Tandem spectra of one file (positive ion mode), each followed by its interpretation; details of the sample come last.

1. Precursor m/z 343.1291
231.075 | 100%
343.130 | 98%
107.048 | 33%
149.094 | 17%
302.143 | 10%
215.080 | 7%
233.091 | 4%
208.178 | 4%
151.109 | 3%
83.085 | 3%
No annotation. RT 12.1 min.

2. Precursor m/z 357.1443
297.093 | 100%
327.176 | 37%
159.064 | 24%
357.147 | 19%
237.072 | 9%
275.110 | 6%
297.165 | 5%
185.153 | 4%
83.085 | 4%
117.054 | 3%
No confident match or formula. RT 12.1 min.

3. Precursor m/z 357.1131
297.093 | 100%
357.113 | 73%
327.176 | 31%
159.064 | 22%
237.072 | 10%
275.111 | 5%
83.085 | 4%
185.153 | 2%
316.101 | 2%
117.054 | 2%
Likely formula C14H22O9 ([M+Na]+, ion C14H22NaO9+). Confidence 1.00. RT 12.1 min.
Fragment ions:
159.064 = C7H11O4+
237.072 = C10H14NaO5+
275.111 = C12H19O7+ (C2H3NaO2 lost)
297.093 = C12H18NaO7+ (C2H4O2 lost)
357.113 = C14H22NaO9+ (precursor)
Possible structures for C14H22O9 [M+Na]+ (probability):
[2-acetyloxy-3-(2,3-diacetyloxypropoxy)propyl] acetate, CC(=O)OCC(COCC(COC(C)=O)OC(C)=O)OC(C)=O: 37%
CC(=O)OCC(COC(C)=O)OC(COC(C)=O)COC(C)=O: 12%
CC(=O)OCC(COC(C)=O)OCC(COC(C)=O)OC(C)=O: 9%
CC(=O)OC(OC(C)=O)C(C)OC(C)C(OC(C)=O)OC(C)=O: 3%
something else: 39%

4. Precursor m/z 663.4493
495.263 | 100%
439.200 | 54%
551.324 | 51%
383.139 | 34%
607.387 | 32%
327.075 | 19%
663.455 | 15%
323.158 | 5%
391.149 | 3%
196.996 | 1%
[M+H]+ of Tris(2,4-di-tert-butylphenyl)phosphate (C42H63O4P); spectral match. CC(C)(C)c1ccc(OP(=O)(Oc2ccc(C(C)(C)C)cc2C(C)(C)C)Oc2ccc(C(C)(C)C)cc2C(C)(C)C)c(C(C)(C)C)c1. RT 12.1 min.
Fragment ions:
383.139 = C22H24O4P+
439.200 = C26H32O4P+
495.263 = C30H40O4P+
551.324 = C34H48O4P+
607.387 = C38H56O4P+ (C4H8 lost)
663.455 = C42H64O4P+ (precursor)

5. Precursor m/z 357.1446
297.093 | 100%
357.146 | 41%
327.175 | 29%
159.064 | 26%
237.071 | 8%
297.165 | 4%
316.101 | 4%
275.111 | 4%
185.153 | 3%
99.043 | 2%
Unknown. RT 12.2 min.

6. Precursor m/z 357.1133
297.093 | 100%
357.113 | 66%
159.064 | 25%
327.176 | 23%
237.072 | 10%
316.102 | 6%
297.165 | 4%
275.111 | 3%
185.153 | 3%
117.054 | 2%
Likely formula C14H22O9 ([M+Na]+, ion C14H22NaO9+). Confidence 1.00. RT 12.2 min.
Fragment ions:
159.064 = C7H11O4+
237.072 = C10H14NaO5+
297.093 = C12H18NaO7+ (C2H4O2 lost)
357.113 = C14H22NaO9+ (precursor)
Possible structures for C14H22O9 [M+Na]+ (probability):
[2-acetyloxy-3-(2,3-diacetyloxypropoxy)propyl] acetate, CC(=O)OCC(COCC(COC(C)=O)OC(C)=O)OC(C)=O: 37%
CC(=O)OCC(COC(C)=O)OC(COC(C)=O)COC(C)=O: 12%
CC(=O)OCC(COC(C)=O)OCC(COC(C)=O)OC(C)=O: 9%
CC(=O)OC(OC(C)=O)C(C)OC(C)C(OC(C)=O)OC(C)=O: 3%
something else: 39%

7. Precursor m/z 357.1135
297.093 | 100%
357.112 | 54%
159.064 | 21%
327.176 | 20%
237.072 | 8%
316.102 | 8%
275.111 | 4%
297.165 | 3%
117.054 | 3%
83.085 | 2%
Likely formula C14H22O9 ([M+Na]+, ion C14H22NaO9+). Confidence 1.00. RT 12.3 min.
Fragment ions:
159.064 = C7H11O4+
237.072 = C10H14NaO5+
297.093 = C12H18NaO7+ (C2H4O2 lost)
357.112 = C14H22NaO9+ (precursor)
Possible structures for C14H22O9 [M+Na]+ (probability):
[2-acetyloxy-3-(2,3-diacetyloxypropoxy)propyl] acetate, CC(=O)OCC(COCC(COC(C)=O)OC(C)=O)OC(C)=O: 37%
CC(=O)OCC(COC(C)=O)OC(COC(C)=O)COC(C)=O: 12%
CC(=O)OCC(COC(C)=O)OCC(COC(C)=O)OC(C)=O: 9%
CC(=O)OC(OC(C)=O)C(C)OC(C)C(OC(C)=O)OC(C)=O: 3%
something else: 39%

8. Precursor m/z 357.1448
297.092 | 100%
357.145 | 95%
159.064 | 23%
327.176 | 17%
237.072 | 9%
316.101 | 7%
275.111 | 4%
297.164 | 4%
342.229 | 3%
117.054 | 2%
No confident match or formula. RT 12.4 min.

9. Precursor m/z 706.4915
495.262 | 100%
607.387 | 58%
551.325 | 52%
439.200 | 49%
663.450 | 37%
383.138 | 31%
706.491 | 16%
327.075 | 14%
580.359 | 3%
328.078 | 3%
Not annotated. RT 12.4 min.

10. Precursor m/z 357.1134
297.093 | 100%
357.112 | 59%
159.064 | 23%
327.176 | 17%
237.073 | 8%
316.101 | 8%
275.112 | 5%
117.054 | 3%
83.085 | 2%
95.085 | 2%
Likely formula C14H22O9 ([M+Na]+, ion C14H22NaO9+). Confidence 0.99. RT 12.4 min.
Fragment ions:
159.064 = C7H11O4+
237.073 = C10H14NaO5+
297.093 = C12H18NaO7+ (C2H4O2 lost)
357.112 = C14H22NaO9+ (precursor)
Possible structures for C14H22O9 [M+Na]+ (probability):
[2-acetyloxy-3-(2,3-diacetyloxypropoxy)propyl] acetate, CC(=O)OCC(COCC(COC(C)=O)OC(C)=O)OC(C)=O: 37%
CC(=O)OCC(COC(C)=O)OC(COC(C)=O)COC(C)=O: 12%
CC(=O)OCC(COC(C)=O)OCC(COC(C)=O)OC(C)=O: 9%
CC(=O)OC(OC(C)=O)C(C)OC(C)C(OC(C)=O)OC(C)=O: 3%
something else: 39%

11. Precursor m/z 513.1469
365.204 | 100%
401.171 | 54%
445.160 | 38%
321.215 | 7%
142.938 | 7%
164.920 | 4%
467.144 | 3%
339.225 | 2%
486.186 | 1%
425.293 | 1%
Not annotated. RT 12.5 min.

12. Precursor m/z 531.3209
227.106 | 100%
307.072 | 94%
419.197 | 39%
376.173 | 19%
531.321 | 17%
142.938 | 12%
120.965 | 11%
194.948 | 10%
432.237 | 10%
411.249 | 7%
No confident match or formula. RT 12.5 min.

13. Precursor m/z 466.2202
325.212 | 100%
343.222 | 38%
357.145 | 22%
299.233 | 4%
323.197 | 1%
No confident match or formula. RT 12.5 min.

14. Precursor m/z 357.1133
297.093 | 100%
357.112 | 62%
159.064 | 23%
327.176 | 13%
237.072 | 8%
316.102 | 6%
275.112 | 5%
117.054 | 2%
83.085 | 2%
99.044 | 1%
Likely formula C14H22O9 ([M+Na]+, ion C14H22NaO9+). Confidence 0.99. RT 12.5 min.
Fragment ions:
159.064 = C7H11O4+
237.072 = C10H14NaO5+
275.112 = C12H19O7+ (C2H3NaO2 lost)
297.093 = C12H18NaO7+ (C2H4O2 lost)
357.112 = C14H22NaO9+ (precursor)
Possible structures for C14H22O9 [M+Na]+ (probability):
[2-acetyloxy-3-(2,3-diacetyloxypropoxy)propyl] acetate, CC(=O)OCC(COCC(COC(C)=O)OC(C)=O)OC(C)=O: 37%
CC(=O)OCC(COC(C)=O)OC(COC(C)=O)COC(C)=O: 12%
CC(=O)OCC(COC(C)=O)OCC(COC(C)=O)OC(C)=O: 9%
CC(=O)OC(OC(C)=O)C(C)OC(C)C(OC(C)=O)OC(C)=O: 3%
something else: 39%

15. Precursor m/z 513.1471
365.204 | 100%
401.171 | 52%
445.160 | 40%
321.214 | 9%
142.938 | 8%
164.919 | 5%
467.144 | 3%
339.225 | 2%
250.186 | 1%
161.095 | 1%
Unassigned. RT 12.6 min.

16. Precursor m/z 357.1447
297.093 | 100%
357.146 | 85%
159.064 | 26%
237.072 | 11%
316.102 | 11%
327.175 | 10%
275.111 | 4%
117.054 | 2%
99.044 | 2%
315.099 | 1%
Unassigned. RT 12.6 min.

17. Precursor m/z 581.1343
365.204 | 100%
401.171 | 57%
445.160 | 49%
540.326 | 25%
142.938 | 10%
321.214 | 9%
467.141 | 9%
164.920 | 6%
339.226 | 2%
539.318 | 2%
No annotation. RT 12.6 min.

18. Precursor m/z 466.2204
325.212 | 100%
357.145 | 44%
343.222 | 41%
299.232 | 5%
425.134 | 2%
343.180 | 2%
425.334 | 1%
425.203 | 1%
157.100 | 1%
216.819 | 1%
No confident match or formula. RT 12.6 min.

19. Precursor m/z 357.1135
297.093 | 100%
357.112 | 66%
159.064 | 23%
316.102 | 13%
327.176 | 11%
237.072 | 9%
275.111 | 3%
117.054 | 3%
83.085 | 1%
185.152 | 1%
Likely formula C14H22O9 ([M+Na]+, ion C14H22NaO9+). Confidence 0.99. RT 12.6 min.
Fragment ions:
159.064 = C7H11O4+
237.072 = C10H14NaO5+
297.093 = C12H18NaO7+ (C2H4O2 lost)
357.112 = C14H22NaO9+ (precursor)
Possible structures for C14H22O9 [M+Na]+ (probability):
[2-acetyloxy-3-(2,3-diacetyloxypropoxy)propyl] acetate, CC(=O)OCC(COCC(COC(C)=O)OC(C)=O)OC(C)=O: 37%
CC(=O)OCC(COC(C)=O)OC(COC(C)=O)COC(C)=O: 12%
CC(=O)OCC(COC(C)=O)OCC(COC(C)=O)OC(C)=O: 9%
CC(=O)OC(OC(C)=O)C(C)OC(C)C(OC(C)=O)OC(C)=O: 3%
something else: 39%

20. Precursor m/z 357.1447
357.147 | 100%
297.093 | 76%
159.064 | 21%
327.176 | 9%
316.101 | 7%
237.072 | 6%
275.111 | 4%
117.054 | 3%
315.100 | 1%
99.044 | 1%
Unknown. RT 12.7 min.

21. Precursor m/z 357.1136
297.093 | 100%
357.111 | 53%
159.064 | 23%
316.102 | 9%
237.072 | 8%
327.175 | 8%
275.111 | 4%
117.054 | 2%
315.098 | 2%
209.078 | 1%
Likely formula C14H22O9 ([M+Na]+, ion C14H22NaO9+). Confidence 0.99. RT 12.7 min.
Fragment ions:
159.064 = C7H11O4+
237.072 = C10H14NaO5+
275.111 = C12H19O7+ (C2H3NaO2 lost)
297.093 = C12H18NaO7+ (C2H4O2 lost)
357.111 = C14H22NaO9+ (precursor)
Possible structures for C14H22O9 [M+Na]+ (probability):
[2-acetyloxy-3-(2,3-diacetyloxypropoxy)propyl] acetate, CC(=O)OCC(COCC(COC(C)=O)OC(C)=O)OC(C)=O: 37%
CC(=O)OCC(COC(C)=O)OC(COC(C)=O)COC(C)=O: 12%
CC(=O)OCC(COC(C)=O)OCC(COC(C)=O)OC(C)=O: 9%
CC(=O)OC(OC(C)=O)C(C)OC(C)C(OC(C)=O)OC(C)=O: 3%
something else: 39%

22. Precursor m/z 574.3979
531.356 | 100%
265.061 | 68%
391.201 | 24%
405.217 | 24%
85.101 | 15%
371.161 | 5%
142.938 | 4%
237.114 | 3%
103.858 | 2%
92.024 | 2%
Not annotated. RT 12.8 min.

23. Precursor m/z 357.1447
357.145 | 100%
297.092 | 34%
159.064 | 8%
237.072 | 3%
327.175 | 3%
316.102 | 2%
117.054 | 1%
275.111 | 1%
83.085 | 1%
Unknown. RT 12.8 min.

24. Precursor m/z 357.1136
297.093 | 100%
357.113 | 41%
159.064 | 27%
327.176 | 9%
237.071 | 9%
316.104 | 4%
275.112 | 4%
Likely formula C14H22O9 ([M+Na]+, ion C14H22NaO9+). Confidence 0.99. RT 12.8 min.
Fragment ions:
159.064 = C7H11O4+
237.071 = C10H14NaO5+
297.093 = C12H18NaO7+ (C2H4O2 lost)
357.113 = C14H22NaO9+ (precursor)
Possible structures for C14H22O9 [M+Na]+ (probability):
[2-acetyloxy-3-(2,3-diacetyloxypropoxy)propyl] acetate, CC(=O)OCC(COCC(COC(C)=O)OC(C)=O)OC(C)=O: 37%
CC(=O)OCC(COC(C)=O)OC(COC(C)=O)COC(C)=O: 12%
CC(=O)OCC(COC(C)=O)OCC(COC(C)=O)OC(C)=O: 9%
CC(=O)OC(OC(C)=O)C(C)OC(C)C(OC(C)=O)OC(C)=O: 3%
something else: 39%

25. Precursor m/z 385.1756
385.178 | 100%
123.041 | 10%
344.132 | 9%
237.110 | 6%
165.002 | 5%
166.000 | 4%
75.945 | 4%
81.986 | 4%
Not annotated. RT 12.9 min.

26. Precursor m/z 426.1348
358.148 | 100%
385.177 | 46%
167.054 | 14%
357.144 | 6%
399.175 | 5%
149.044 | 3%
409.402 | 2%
Unknown. RT 12.9 min.

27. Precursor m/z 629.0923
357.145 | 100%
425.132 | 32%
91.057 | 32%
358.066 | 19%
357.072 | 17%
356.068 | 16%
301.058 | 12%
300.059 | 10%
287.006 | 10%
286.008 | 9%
Unknown. RT 12.9 min.

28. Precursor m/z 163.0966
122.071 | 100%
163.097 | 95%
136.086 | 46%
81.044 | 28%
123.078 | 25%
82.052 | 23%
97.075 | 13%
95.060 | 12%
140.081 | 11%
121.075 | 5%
Ion formula C8H11N4+; adduct and structure open. Confidence 1.00. RT 12.9 min.
Fragment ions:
81.044 = C4H5N2+ (C4H6N2 lost)
95.060 = C5H7N2+ (C3H4N2 lost)
97.075 = C5H9N2+ (C3H2N2 lost)
121.075 = C7H9N2+ (CH2N2 lost)
122.071 = C6H8N3+ (C2H3N lost)
123.078 = C6H9N3+•
136.086 = C7H10N3+ (HCN lost)
163.097 = C8H11N4+ (precursor)

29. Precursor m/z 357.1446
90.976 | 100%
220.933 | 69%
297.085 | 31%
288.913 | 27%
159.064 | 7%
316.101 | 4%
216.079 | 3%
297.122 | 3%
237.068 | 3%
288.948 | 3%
Unassigned. RT 13.1 min.

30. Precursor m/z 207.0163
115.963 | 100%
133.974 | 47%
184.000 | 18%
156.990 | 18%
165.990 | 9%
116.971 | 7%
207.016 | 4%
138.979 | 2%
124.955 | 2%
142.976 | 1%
No confident match or formula. RT 13.1 min.

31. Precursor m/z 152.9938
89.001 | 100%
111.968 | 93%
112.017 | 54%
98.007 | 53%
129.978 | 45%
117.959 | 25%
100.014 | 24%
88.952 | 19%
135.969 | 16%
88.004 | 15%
No confident match or formula. RT 13.3 min.

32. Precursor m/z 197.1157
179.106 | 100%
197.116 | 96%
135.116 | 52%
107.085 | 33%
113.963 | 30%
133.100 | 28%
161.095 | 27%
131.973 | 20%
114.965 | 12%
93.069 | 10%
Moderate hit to Loliolide, C1(O)CC(C)(C)C2=CC(=O)OC2(C)C1; C11H16O3 as [M+H]+. The formula is firmer than the structure. RT 13.6 min.
Fragment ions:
93.069 = C7H9+
107.085 = C8H11+ (C3H6O3 lost)
133.100 = C10H13+ (CH2O2 + H2O lost)
135.116 = C10H15+ (CH2O3 lost)
161.095 = C11H13O+ (2 H2O lost)
179.106 = C11H15O2+ (H2O lost)
197.116 = C11H17O3+ (precursor)

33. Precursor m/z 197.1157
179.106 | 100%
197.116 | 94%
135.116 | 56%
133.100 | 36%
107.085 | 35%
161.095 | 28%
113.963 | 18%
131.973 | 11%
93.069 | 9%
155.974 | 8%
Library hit: Loliolide; C11H16O3; [M+H]+; CC1(C)CC(O)CC2(C)OC(=O)C=C12. RT 13.7 min.
Fragment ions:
93.069 = C7H9+
107.085 = C8H11+ (C3H6O3 lost)
133.100 = C10H13+ (CH2O2 + H2O lost)
135.116 = C10H15+ (CH2O3 lost)
161.095 = C11H13O+ (2 H2O lost)
179.106 = C11H15O2+ (H2O lost)
197.116 = C11H17O3+ (precursor)

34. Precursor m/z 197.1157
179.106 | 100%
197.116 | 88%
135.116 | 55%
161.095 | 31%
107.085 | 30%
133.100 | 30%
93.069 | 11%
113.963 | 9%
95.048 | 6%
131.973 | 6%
Level 2: Loliolide | C11H16O3 | [M+H]+ | CC1(C)CC(O)CC2(C)OC(=O)C=C12. RT 14.0 min.
Fragment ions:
93.069 = C7H9+
95.048 = C6H7O+
107.085 = C8H11+ (C3H6O3 lost)
133.100 = C10H13+ (CH2O2 + H2O lost)
135.116 = C10H15+ (CH2O3 lost)
161.095 = C11H13O+ (2 H2O lost)
179.106 = C11H15O2+ (H2O lost)
197.116 = C11H17O3+ (precursor)

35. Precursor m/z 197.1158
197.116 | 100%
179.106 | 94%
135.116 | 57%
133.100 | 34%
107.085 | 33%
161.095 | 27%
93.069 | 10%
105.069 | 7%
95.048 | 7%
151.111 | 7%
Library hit: Loliolide; C11H16O3; [M+H]+; CC1(C)CC(O)CC2(C)OC(=O)C=C12. RT 14.1 min.
Fragment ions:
93.069 = C7H9+
95.048 = C6H7O+
105.069 = C8H9+ (C3H8O3 lost)
107.085 = C8H11+ (C3H6O3 lost)
133.100 = C10H13+ (CH2O2 + H2O lost)
135.116 = C10H15+ (CH2O3 lost)
151.111 = C10H15O+ (CH2O2 lost)
161.095 = C11H13O+ (2 H2O lost)
179.106 = C11H15O2+ (H2O lost)
197.116 = C11H17O3+ (precursor)

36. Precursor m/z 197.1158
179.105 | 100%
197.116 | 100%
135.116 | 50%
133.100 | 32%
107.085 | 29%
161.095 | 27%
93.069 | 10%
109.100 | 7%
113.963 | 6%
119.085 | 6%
[M+H]+ of Loliolide (C11H16O3); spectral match. CC1(C)CC(O)CC2(C)OC(=O)C=C12. RT 14.1 min.
Fragment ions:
93.069 = C7H9+
107.085 = C8H11+ (C3H6O3 lost)
109.100 = C8H13+ (C3H4O3 lost)
119.085 = C9H11+ (C2H6O3 lost)
133.100 = C10H13+ (CH2O2 + H2O lost)
135.116 = C10H15+ (CH2O3 lost)
161.095 = C11H13O+ (2 H2O lost)
179.105 = C11H15O2+ (H2O lost)
197.116 = C11H17O3+ (precursor)

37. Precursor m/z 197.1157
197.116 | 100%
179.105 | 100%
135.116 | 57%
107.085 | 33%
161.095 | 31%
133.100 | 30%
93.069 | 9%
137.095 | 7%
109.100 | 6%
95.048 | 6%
Level 2: Loliolide | C11H16O3 | [M+H]+ | CC1(C)CC(O)CC2(C)OC(=O)C=C12. RT 14.2 min.
Fragment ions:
93.069 = C7H9+
95.048 = C6H7O+
107.085 = C8H11+ (C3H6O3 lost)
109.100 = C8H13+ (C3H4O3 lost)
133.100 = C10H13+ (CH2O2 + H2O lost)
135.116 = C10H15+ (CH2O3 lost)
137.095 = C9H13O+ (C2H4O2 lost)
161.095 = C11H13O+ (2 H2O lost)
179.105 = C11H15O2+ (H2O lost)
197.116 = C11H17O3+ (precursor)

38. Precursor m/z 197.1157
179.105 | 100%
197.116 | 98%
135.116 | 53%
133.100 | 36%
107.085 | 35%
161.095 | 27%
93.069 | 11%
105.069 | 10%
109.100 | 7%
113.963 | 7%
Loliolide, C11H16O3, [M+H]+, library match (level 2). SMILES CC1(C)CC(O)CC2(C)OC(=O)C=C12. RT 14.4 min.
Fragment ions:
93.069 = C7H9+
105.069 = C8H9+ (C3H8O3 lost)
107.085 = C8H11+ (C3H6O3 lost)
109.100 = C8H13+ (C3H4O3 lost)
133.100 = C10H13+ (CH2O2 + H2O lost)
135.116 = C10H15+ (CH2O3 lost)
161.095 = C11H13O+ (2 H2O lost)
179.105 = C11H15O2+ (H2O lost)
197.116 = C11H17O3+ (precursor)

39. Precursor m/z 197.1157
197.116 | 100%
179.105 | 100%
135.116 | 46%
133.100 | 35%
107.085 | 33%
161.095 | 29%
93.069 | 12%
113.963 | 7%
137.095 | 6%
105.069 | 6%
[M+H]+, C11H16O3, C1C(O)CC(C)(C)C2=CC(=O)OC12C, Loliolide [level 2]. RT 14.5 min.
Fragment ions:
93.069 = C7H9+
105.069 = C8H9+ (C3H8O3 lost)
107.085 = C8H11+ (C3H6O3 lost)
133.100 = C10H13+ (CH2O2 + H2O lost)
135.116 = C10H15+ (CH2O3 lost)
137.095 = C9H13O+ (C2H4O2 lost)
161.095 = C11H13O+ (2 H2O lost)
179.105 = C11H15O2+ (H2O lost)
197.116 = C11H17O3+ (precursor)

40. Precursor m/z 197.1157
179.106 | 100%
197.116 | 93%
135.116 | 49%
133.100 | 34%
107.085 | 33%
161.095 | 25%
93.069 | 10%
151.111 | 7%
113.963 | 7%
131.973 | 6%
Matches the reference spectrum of Loliolide. Formula C11H16O3, ion [M+H]+, structure CC1(C)CC(O)CC2(C)OC(=O)C=C12. RT 14.7 min.
Fragment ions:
93.069 = C7H9+
107.085 = C8H11+ (C3H6O3 lost)
133.100 = C10H13+ (CH2O2 + H2O lost)
135.116 = C10H15+ (CH2O3 lost)
151.111 = C10H15O+ (CH2O2 lost)
161.095 = C11H13O+ (2 H2O lost)
179.106 = C11H15O2+ (H2O lost)
197.116 = C11H17O3+ (precursor)

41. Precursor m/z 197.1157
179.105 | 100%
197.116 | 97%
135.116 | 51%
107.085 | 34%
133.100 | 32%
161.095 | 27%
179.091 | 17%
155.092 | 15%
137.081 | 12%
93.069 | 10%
Putatively Loliolide (C11H16O3, [M+H]+): CC1(C)CC(O)CC2(C)OC(=O)C=C12. RT 15.0 min.
Fragment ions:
93.069 = C7H9+
107.085 = C8H11+ (C3H6O3 lost)
133.100 = C10H13+ (CH2O2 + H2O lost)
135.116 = C10H15+ (CH2O3 lost)
161.095 = C11H13O+ (2 H2O lost)
179.105 = C11H15O2+ (H2O lost)
197.116 = C11H17O3+ (precursor)

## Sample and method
Source given for the study: environmental samples
Acquired on: Q Exactive
Preparation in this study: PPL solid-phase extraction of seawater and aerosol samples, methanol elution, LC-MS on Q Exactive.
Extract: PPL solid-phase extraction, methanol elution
Time: bloom 2A
Title: IIN - MART2018 Sea Spray Aerosol
